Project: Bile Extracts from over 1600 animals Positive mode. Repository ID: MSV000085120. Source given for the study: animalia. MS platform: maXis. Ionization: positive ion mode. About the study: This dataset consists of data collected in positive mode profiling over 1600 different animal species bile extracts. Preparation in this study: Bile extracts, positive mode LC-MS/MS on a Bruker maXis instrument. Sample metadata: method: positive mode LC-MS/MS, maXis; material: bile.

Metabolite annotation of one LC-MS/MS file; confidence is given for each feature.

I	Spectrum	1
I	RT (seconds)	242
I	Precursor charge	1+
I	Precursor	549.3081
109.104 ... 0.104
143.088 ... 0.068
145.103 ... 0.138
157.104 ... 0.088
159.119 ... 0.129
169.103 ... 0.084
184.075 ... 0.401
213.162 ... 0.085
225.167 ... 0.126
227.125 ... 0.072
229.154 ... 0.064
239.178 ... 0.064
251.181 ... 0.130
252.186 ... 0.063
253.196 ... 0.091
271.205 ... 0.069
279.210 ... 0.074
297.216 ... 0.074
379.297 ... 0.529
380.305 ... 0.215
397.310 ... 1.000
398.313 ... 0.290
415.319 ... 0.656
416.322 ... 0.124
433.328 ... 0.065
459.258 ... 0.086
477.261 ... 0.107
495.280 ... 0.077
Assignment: Best formula C27H48O9S as [M+H]+; not identified further.
Annotated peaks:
m/z 143.088 C8H15S+
m/z 145.103 C8H17S+
m/z 157.104 C9H17S+
m/z 159.119 C9H19S+
m/z 169.103 C10H17S+
m/z 213.162 C16H21+
m/z 225.167 C14H25S+
m/z 239.178 C18H23+
m/z 253.196 C19H25+
m/z 271.205 C19H27O+
m/z 279.210 C21H27+
m/z 397.310 C24H45O2S+ (loss of C3H4O7)
m/z 415.319 C24H47O3S+ (loss of C3H2O6)
m/z 495.280 C27H43O6S+ (loss of 3 H2O)

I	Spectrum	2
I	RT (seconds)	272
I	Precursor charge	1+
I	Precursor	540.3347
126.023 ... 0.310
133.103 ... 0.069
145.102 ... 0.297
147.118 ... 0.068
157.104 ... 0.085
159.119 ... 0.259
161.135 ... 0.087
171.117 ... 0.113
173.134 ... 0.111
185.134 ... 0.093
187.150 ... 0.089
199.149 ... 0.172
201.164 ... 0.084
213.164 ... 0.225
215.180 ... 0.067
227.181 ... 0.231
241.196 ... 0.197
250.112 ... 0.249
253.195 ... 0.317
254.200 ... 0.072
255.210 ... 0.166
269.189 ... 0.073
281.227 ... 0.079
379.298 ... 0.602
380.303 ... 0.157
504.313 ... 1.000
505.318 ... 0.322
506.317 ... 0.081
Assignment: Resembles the [M+H-H2O]+ spectrum of Taurocholic acid (CC(CCC(O)=NCCS(=O)(=O)O)C1CCC2C3C(O)CC4CC(O)CCC4(C)C3CC(O)C12C, m/z 498.2884); the precursor differs by +C3H6. 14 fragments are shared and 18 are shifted. That gives C29H50NO6S+. Treat the relationship as a lead only.
Annotated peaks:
m/z 126.023 C2H8NO3S+
m/z 133.103 C7H17S+
m/z 145.102 C11H13+
m/z 147.118 C11H15+
m/z 157.104 C9H17S+
m/z 159.119 C9H19S+
m/z 161.135 C9H21S+
m/z 171.117 C13H15+
m/z 173.134 C10H21S+
m/z 185.134 C11H21S+
m/z 199.149 C15H19+
m/z 201.164 C15H21+
m/z 213.164 C16H21+
m/z 215.180 C16H23+
m/z 241.196 C18H25+
m/z 250.112 C10H20NO4S+
m/z 253.195 C19H25+
m/z 255.210 C19H27+
m/z 269.189 C19H25O+
m/z 379.298 C27H39O+ (loss of C2H11NO5S)
m/z 504.313 C29H46NO4S+ (loss of 2 H2O)

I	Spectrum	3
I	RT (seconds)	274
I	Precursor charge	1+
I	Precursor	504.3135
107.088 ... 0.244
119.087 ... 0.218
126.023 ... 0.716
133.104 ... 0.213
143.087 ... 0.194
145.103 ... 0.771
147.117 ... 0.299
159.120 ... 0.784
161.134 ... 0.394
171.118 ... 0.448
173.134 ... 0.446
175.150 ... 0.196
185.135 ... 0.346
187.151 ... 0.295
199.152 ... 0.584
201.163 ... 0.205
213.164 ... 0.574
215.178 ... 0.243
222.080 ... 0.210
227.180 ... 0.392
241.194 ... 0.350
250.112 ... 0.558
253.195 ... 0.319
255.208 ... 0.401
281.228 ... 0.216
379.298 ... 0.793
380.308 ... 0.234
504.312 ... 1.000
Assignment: Level 4: C29H46NO4S+. Possibly an in-source product of 2.
Annotated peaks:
m/z 126.023 C2H8NO3S+
m/z 133.104 C7H17S+
m/z 143.087 C8H15S+
m/z 145.103 C8H17S+
m/z 147.117 C11H15+
m/z 159.120 C9H19S+
m/z 161.134 C9H21S+
m/z 171.118 C13H15+
m/z 173.134 C13H17+
m/z 185.135 C11H21S+
m/z 187.151 C11H23S+
m/z 199.152 C12H23S+
m/z 201.163 C15H21+
m/z 213.164 C16H21+
m/z 215.178 C16H23+
m/z 222.080 C8H16NO4S+
m/z 227.180 C17H23+
m/z 241.194 C18H25+
m/z 250.112 C10H20NO4S+
m/z 253.195 C19H25+
m/z 379.298 C27H39O+ (loss of C2H7NO3S)
m/z 504.312 precursor

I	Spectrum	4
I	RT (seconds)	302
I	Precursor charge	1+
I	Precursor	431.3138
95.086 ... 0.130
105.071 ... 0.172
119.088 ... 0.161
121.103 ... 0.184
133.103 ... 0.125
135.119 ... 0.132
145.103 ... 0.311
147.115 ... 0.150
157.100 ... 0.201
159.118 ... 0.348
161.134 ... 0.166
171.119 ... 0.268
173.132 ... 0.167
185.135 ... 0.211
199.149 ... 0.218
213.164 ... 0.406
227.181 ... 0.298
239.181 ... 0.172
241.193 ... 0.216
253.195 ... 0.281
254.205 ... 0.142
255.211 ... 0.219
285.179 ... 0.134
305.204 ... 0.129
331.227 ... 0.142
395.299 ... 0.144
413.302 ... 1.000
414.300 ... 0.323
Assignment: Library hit: CC(CCCC(CO)C(=O)O)C1CCC2C3C(O)CC4CC(O)CCC4(C)C3CC(O)C12C; C27H46O6; [M+H-2H2O]+. Alternative with the same formula: Varanic acid (CC(CCC(O)C(C)C(=O)O)C1CCC2C3C(O)CC4CC(O)CCC4(C)C3CC(O)C12C).
Annotated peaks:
m/z 95.086 C7H11+
m/z 105.071 C8H9+
m/z 121.103 C9H13+
m/z 133.103 C10H13+
m/z 157.100 C12H13+
m/z 159.118 C12H15+
m/z 161.134 C12H17+
m/z 173.132 C13H17+
m/z 199.149 C15H19+
m/z 213.164 C16H21+
m/z 227.181 C17H23+
m/z 239.181 C18H23+ (loss of C9H20O4)
m/z 241.193 C18H25+ (loss of C9H18O4)
m/z 253.195 C19H25+ (loss of C8H18O4)
m/z 255.211 C19H27+ (loss of C8H16O4)
m/z 331.227 C21H31O3+ (loss of C6H12O)
m/z 413.302 C27H41O3+ (loss of H2O)

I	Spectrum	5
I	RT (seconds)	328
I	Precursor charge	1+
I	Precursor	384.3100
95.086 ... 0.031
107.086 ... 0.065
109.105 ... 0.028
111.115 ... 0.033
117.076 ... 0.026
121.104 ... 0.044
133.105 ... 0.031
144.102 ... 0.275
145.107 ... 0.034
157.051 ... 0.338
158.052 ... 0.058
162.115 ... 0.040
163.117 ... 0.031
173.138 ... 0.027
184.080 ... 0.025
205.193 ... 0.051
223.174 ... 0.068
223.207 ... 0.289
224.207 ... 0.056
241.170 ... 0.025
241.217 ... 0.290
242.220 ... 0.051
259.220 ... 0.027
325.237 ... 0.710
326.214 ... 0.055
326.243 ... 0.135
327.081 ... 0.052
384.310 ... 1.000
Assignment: Ion formula C22H42NO4+; adduct and structure open. Likely class: Fatty Acyls. (p = 0.97).
Annotated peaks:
m/z 95.086 C7H11+
m/z 107.086 C8H11+
m/z 144.102 C7H14NO2+
m/z 205.193 C15H25+ (loss of C7H17NO4)
m/z 223.207 C15H27O+ (loss of C7H15NO3)
m/z 241.217 C15H29O2+ (loss of C7H13NO2)
m/z 325.237 C19H33O4+ (loss of C3H9N)
m/z 384.310 precursor

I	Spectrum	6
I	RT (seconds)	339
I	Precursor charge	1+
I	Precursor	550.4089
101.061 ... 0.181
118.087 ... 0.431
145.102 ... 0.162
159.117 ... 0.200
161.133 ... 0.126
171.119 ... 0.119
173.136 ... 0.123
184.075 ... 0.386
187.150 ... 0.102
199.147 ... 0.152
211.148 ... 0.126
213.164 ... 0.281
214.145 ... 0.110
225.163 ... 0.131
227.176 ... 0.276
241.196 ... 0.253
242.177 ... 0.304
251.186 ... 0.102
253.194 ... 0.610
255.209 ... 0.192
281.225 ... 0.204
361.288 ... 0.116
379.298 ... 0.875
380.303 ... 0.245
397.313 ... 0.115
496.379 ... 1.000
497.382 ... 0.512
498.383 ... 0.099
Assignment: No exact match. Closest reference: Val-CA, CC(C)C(NC(=O)CCC(C)C1CCC2C3C(O)CC4CC(O)CCC4(C)C3CC(O)C12C)C(=O)O ([M+H]+ 508.3633), shifted by +42.0470 (+C3H6). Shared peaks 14, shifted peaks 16. Ion C32H56NO6+, neutral C32H55NO6. The scaffold is a hypothesis.
Annotated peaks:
m/z 118.087 C5H12NO2+
m/z 145.102 C11H13+
m/z 159.117 C12H15+
m/z 161.133 C12H17+
m/z 187.150 C14H19+
m/z 199.147 C15H19+
m/z 211.148 C16H19+
m/z 213.164 C16H21+
m/z 225.163 C17H21+
m/z 241.196 C18H25+
m/z 242.177 C13H24NO3+
m/z 253.194 C19H25+
m/z 255.209 C19H27+
m/z 281.225 C21H29+
m/z 496.379 C32H50NO3+ (loss of 3 H2O)
m/z 497.382 C29H53O6+ (loss of C3H3N)

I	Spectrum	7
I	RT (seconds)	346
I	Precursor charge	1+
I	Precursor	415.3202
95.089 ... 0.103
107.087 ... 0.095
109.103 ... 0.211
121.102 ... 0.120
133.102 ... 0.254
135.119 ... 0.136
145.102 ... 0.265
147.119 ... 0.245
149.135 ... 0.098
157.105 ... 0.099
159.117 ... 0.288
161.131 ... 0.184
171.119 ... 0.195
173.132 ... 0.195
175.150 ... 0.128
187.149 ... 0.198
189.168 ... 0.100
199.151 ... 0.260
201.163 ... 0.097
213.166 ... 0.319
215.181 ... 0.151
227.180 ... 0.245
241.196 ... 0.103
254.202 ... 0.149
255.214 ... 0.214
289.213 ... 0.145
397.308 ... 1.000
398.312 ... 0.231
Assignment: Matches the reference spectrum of trihydroxycholestanoic acid. Formula C27H46O5, ion [M+H-2H2O]+, structure CC(CCCC(C)C1CCC2C3C(O)CC4CC(O)CCC4(C)C3CC(O)C12C)C(=O)O.
Annotated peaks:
m/z 107.087 C8H11+
m/z 121.102 C9H13+
m/z 133.102 C10H13+
m/z 145.102 C11H13+
m/z 159.117 C12H15+
m/z 161.131 C12H17+
m/z 173.132 C13H17+
m/z 187.149 C14H19+
m/z 201.163 C15H21+
m/z 215.181 C16H23+
m/z 227.180 C17H23+ (loss of C10H20O3)
m/z 241.196 C18H25+ (loss of C9H18O3)
m/z 289.213 C19H29O2+ (loss of C8H14O)
m/z 397.308 C27H41O2+ (loss of H2O)

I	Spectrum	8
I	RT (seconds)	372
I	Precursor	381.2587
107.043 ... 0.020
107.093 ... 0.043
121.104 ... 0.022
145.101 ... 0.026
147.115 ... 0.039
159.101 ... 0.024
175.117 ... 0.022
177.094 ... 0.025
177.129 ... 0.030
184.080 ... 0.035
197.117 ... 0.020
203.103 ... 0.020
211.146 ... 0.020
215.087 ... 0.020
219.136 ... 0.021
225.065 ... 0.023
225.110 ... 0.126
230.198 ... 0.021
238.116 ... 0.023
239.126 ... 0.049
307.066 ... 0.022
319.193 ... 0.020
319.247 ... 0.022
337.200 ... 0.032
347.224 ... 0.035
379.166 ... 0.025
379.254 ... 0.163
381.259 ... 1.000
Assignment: No confident match or formula.

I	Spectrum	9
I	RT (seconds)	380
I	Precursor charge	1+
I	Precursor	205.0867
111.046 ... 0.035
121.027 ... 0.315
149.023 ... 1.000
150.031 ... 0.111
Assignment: Ion formula C12H13O3+; adduct and structure open. (p = 0.99).
Ranked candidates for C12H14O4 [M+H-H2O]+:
Monobutyl phthalate, CCCCOC(=O)c1ccccc1C(=O)O: 0.42
none of these: 0.58
Annotated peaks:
m/z 121.027 C7H5O2+ (loss of C5H8O)
m/z 149.023 C8H5O3+ (loss of C4H8)
